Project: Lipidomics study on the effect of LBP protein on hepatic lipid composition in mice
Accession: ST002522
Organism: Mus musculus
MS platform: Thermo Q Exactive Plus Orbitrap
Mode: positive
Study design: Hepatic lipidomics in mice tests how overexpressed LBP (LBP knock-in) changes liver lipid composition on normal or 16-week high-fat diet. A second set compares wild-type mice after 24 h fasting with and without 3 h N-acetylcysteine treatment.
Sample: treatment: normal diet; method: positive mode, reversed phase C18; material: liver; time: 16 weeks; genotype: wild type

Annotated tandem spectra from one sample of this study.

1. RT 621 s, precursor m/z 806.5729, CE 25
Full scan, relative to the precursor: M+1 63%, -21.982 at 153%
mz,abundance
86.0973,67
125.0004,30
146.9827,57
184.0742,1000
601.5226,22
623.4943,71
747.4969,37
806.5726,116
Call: Ion C46H81NO8P+, likely [M+H]+ of C46H80NO8P; structure open. Likely class: Glycerophospholipids.
Peak formulas, by exact mass: 806.5726 C46H81NO8P+ precursor; 184.0742 C5H15NO4P+; 86.0973 C5H12N+

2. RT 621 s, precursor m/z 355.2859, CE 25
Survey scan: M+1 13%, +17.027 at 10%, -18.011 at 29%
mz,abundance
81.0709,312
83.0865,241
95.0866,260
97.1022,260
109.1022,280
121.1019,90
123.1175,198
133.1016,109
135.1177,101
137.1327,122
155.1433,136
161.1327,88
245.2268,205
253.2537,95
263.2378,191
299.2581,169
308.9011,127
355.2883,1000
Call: Ion formula C21H39O4+; adduct and structure open.
Peak formulas, by exact mass: 355.2883 C21H39O4+ precursor; 253.2537 C17H33O+; 137.1327 C10H17+; 135.1177 C10H15+; 133.1016 C10H13+; 123.1175 C9H15+; 121.1019 C9H13+; 109.1022 C8H13+; 97.1022 C7H13+; 95.0866 C7H11+; 83.0865 C6H11+; 81.0709 C6H9+

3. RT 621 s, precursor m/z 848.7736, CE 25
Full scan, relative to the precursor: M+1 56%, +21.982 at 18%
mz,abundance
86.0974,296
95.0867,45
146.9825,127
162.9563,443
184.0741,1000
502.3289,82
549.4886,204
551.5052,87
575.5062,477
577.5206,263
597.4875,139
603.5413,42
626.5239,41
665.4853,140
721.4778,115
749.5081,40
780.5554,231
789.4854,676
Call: Precursor ion composition C53H102NO6+; no structure assigned.
Peak formulas, by exact mass: 603.5413 C39H71O4+; 575.5062 C37H67O4+; 184.0741 C9H12O4+•; 95.0867 C7H11+; 86.0974 C5H12N+

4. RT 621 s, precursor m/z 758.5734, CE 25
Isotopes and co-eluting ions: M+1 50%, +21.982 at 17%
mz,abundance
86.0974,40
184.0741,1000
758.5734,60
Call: Lipid PC 34:2 (C42H80NO8P, [M+H]+); chains and positions are not fixed.
Peak formulas, by exact mass: 758.5734 C42H81NO8P+ precursor; 184.0741 C5H15NO4P+

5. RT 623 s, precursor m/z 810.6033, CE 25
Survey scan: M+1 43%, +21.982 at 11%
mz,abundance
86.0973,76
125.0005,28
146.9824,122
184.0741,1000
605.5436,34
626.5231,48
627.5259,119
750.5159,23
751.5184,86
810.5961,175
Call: Ion C46H85NO8P+, likely [M+H]+ of C46H84NO8P; structure open. Likely class: Glycerophospholipids.
Peak formulas, by exact mass: 184.0741 C5H15NO4P+; 86.0973 C5H12N+

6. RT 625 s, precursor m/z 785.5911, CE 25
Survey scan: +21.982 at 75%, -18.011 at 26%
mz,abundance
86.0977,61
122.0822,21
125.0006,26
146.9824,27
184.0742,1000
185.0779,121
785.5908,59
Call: No confident match or formula.

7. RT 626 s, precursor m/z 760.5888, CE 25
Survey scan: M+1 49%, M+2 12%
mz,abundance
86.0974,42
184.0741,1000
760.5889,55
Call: Ion C42H83NO8P+, likely [M+H]+ of C42H82NO8P; structure open. Likely class: Glycerophospholipids.
Peak formulas, by exact mass: 760.5889 C42H83NO8P+ precursor; 184.0741 C5H15NO4P+; 86.0974 C5H12N+

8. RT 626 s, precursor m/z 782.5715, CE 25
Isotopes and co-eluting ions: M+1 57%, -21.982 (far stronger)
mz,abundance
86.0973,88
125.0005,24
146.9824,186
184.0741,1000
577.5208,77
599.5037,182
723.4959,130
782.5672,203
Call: Ion formula C42H82NNaO8P+; adduct and structure open. Likely class: Glycerophospholipids.
Peak formulas, by exact mass: 782.5672 C42H82NNaO8P+ precursor; 577.5208 C35H70NaO4+; 146.9824 C2H5NaO4P+; 86.0973 C5H12N+

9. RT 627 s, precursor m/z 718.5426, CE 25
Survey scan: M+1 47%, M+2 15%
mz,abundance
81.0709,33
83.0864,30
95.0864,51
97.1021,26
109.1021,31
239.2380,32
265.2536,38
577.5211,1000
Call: Lipid: PE 34:1 (C39H76NO8P, [M+H]+).
Peak formulas, by exact mass: 95.0864 C7H11+

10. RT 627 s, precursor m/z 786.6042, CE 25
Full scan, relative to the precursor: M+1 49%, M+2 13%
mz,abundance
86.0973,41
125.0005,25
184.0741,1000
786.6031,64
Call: Ion formula C44H85NO8P+; adduct and structure open. Likely class: Glycerophospholipids.
Peak formulas, by exact mass: 786.6031 C44H85NO8P+ precursor; 184.0741 C5H15NO4P+; 86.0973 C5H12N+

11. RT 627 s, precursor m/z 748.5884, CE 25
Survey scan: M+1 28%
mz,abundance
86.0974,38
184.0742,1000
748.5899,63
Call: Ion C41H83NO8P+, likely [M+H]+ of C41H82NO8P; structure open. Likely class: Glycerophospholipids.
Peak formulas, by exact mass: 748.5899 C41H83NO8P+ precursor; 184.0742 C5H15NO4P+

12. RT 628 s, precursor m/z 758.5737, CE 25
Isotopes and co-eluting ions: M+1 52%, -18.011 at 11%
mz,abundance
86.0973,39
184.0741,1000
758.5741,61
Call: Lipid PC 34:2 (C42H80NO8P, [M+H]+); chains and positions are not fixed.
Peak formulas, by exact mass: 758.5741 C42H81NO8P+ precursor; 184.0741 C5H15NO4P+

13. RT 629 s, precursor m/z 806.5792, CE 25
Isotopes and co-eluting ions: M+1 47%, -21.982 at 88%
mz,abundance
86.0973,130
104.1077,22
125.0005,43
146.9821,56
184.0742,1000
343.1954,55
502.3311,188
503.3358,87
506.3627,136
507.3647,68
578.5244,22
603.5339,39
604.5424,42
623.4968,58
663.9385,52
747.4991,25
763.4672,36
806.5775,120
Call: Unknown.

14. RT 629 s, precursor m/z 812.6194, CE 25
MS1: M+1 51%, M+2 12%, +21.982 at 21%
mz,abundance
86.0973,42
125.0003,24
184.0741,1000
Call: Lipid PC 38:3 (C46H86NO8P, [M+H]+); chains and positions are not fixed.
Peak formulas, by exact mass: 184.0741 C5H15NO4P+; 86.0973 C5H12N+

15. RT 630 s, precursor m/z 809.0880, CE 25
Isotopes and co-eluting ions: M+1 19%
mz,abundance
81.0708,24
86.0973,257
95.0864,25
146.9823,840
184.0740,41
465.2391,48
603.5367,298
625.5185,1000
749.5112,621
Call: Unknown.

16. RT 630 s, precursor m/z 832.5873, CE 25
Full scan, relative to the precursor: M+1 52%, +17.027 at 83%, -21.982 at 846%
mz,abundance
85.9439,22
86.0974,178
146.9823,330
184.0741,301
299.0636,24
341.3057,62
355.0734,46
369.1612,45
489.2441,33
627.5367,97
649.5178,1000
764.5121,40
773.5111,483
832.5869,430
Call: Ion C46H84NNaO8P+, likely [M+Na]+ of C46H84NO8P; structure open. Likely class: Glycerophospholipids.
Peak formulas, by exact mass: 832.5869 C46H84NNaO8P+ precursor; 627.5367 C39H72NaO4+; 146.9823 C2H5NaO4P+; 86.0974 C5H12N+

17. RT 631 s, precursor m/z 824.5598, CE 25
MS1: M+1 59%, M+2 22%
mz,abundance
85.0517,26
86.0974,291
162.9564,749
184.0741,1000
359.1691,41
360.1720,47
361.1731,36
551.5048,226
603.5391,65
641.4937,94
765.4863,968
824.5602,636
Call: Lipid PC 36:2 (C44H84NO8P, [M+K]+); chains and positions are not fixed. This ion alone may not settle the call.
Peak formulas, by exact mass: 824.5602 C44H84KNO8P+ precursor; 603.5391 C39H71O4+; 360.1720 C15H32KNO4P+; 162.9564 C2H5KO4P+; 86.0974 C5H12N+

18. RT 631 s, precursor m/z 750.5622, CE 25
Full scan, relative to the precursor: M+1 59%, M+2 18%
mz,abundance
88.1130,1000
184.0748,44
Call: Unknown.

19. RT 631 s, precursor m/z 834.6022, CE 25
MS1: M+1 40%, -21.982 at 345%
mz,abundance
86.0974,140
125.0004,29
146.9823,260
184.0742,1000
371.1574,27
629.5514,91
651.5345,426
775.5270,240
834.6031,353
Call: Lipid PC 40:6 (C48H84NO8P, [M+H]+); chains and positions are not fixed.
Peak formulas, by exact mass: 834.6031 C48H85NO8P+ precursor; 184.0742 C5H15NO4P+; 86.0974 C5H12N+

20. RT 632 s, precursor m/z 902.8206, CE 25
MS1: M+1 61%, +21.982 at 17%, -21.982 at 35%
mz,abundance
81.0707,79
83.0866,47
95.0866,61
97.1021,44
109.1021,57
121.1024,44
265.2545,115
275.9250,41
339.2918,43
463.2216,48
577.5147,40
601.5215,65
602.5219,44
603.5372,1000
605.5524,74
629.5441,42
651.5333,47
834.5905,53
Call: [M+NH4]+ of TG 54:3, C57H104O6 (rule-based lipid annotation). Sum composition; the individual chains are not resolved.
Peak formulas, by exact mass: 339.2918 C21H39O3+; 265.2545 C18H33O+; 121.1024 C9H13+; 109.1021 C8H13+; 97.1021 C7H13+; 95.0866 C7H11+; 83.0866 C6H11+; 81.0707 C6H9+

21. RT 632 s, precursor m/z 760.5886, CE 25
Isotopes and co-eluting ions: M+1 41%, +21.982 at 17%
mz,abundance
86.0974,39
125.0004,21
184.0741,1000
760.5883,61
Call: Ion C42H83NO8P+, likely [M+H]+ of C42H82NO8P; structure open. Likely class: Glycerophospholipids.
Peak formulas, by exact mass: 760.5883 C42H83NO8P+ precursor; 184.0741 C5H15NO4P+

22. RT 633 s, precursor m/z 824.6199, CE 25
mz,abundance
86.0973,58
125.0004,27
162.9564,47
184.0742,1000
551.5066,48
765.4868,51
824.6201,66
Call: Ion C47H87NO8P+, likely [M+H]+ of C47H86NO8P; structure open. Likely class: Glycerophospholipids.
Peak formulas, by exact mass: 824.6201 C47H87NO8P+ precursor; 551.5066 C35H67O4+; 184.0742 C5H15NO4P+; 86.0973 C5H12N+

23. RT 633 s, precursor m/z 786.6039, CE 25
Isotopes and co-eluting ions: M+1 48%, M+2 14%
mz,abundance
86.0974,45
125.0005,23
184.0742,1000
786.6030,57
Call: Ion formula C44H85NO8P+; adduct and structure open. Likely class: Glycerophospholipids.
Peak formulas, by exact mass: 786.6030 C44H85NO8P+ precursor; 184.0742 C5H15NO4P+; 86.0974 C5H12N+

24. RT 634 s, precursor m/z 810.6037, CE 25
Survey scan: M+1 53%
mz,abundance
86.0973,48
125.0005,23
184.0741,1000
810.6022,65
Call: [M+H]+ of PC 38:4, C46H84NO8P (rule-based lipid annotation). Sum composition; the individual chains are not resolved.
Peak formulas, by exact mass: 810.6022 C46H85NO8P+ precursor; 184.0741 C5H15NO4P+; 86.0973 C5H12N+

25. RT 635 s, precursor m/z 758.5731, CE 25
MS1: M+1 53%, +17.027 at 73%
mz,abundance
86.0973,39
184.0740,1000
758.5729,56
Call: Lipid PC 34:2 (C42H80NO8P, [M+H]+); chains and positions are not fixed.
Peak formulas, by exact mass: 758.5729 C42H81NO8P+ precursor; 184.0740 C5H15NO4P+

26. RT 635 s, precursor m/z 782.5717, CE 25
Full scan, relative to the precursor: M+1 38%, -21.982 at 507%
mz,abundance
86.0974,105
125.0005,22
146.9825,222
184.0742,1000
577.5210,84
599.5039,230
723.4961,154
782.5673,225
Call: Ion formula C42H82NNaO8P+; adduct and structure open. Likely class: Glycerophospholipids.
Peak formulas, by exact mass: 782.5673 C42H82NNaO8P+ precursor; 599.5039 C37H68NaO4+; 577.5210 C35H70NaO4+; 146.9825 C2H5NaO4P+; 86.0974 C5H12N+

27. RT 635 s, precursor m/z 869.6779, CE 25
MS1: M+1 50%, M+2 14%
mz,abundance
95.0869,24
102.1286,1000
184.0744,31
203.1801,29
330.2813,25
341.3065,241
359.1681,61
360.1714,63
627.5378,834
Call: Unassigned.

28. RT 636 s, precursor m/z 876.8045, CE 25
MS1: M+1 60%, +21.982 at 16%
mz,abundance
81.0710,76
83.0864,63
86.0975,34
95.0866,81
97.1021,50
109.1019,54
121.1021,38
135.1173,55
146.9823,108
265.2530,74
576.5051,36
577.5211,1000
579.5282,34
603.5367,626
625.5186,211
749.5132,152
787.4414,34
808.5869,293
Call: Level 3: TG 52:2 | C55H102O6 | [M+NH4]+.
Peak formulas, by exact mass: 135.1173 C10H15+; 109.1019 C8H13+; 97.1021 C7H13+; 95.0866 C7H11+; 83.0864 C6H11+; 81.0710 C6H9+

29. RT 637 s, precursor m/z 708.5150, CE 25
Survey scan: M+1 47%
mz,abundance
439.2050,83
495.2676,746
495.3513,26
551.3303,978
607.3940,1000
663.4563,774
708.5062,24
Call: Not annotated.
